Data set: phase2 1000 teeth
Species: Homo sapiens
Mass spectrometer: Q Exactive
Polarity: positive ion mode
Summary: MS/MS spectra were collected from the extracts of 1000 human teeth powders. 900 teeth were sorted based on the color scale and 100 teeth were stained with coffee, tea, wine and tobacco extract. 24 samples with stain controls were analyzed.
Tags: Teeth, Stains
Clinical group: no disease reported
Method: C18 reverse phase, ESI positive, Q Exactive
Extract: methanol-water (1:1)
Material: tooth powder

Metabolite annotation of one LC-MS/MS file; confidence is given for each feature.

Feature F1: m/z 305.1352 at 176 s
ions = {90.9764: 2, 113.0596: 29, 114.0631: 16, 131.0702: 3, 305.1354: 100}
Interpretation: The ion is C15H22NaO5+. Confidence 0.99.

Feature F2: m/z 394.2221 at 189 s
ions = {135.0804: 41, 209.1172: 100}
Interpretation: Bisphenol A bis(2,3-dihydroxypropyl) ether, CC(C)(c1ccc(OCC(O)CO)cc1)c1ccc(OCC(O)CO)cc1; C21H28O6, [M+NH4]+. No standard was run. Likely class: Benzene and substituted derivatives. Confidence 0.91.
Candidates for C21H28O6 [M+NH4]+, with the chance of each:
- 0.91 Bisphenol A bis(2,3-dihydroxypropyl) ether, CC(C)(c1ccc(OCC(O)CO)cc1)c1ccc(OCC(O)CO)cc1
- 0.09 not listed

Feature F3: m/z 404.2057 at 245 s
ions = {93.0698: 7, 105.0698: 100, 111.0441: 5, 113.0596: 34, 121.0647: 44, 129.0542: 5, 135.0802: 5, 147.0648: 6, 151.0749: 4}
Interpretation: Peaks explained: 121.0647 C8H9O+, 105.0698 C8H9+. Likely formula C22H26O6 ([M+NH4]+, ion C22H30NO6+). Confidence 0.94.
Candidates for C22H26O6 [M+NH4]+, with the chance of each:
- 0.47 Cc1ccc(C2OC3COC(c4ccc(C)cc4)OC3C(C(O)CO)O2)cc1
- 0.09 Cc1ccc(C2OCC(C(O)C(O)C3COC(c4ccc(C)cc4)O3)O2)cc1
- 0.04 Cc1ccccc1C1OC2COC(c3ccccc3C)OC2C(C(O)CO)O1
- 0.03 Cc1ccc(C2OCC(C3OC(c4ccc(C)cc4)OC3C(O)CO)O2)cc1
- 0.37 not listed

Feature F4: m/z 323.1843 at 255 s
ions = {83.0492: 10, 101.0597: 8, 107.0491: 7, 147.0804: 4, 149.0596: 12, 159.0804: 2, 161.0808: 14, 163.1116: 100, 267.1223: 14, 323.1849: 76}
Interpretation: Main product ions: 267.1223 C14H19O5+, 163.1116 C11H15O+. Ion formula probably C18H27O5+. Confidence 0.60.

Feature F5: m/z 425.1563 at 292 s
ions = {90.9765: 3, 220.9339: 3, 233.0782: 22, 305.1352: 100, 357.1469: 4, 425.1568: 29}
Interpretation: Likely formula C22H26O7 ([M+Na]+, ion C22H26NaO7+). Likely class: Benzene and substituted derivatives. Confidence 0.91.

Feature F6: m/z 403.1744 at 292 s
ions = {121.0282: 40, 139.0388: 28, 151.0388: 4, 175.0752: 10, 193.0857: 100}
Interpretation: Likely formula C22H26O7 ([M+H]+, ion C22H27O7+). Likely class: Benzene and substituted derivatives. Confidence 0.89.
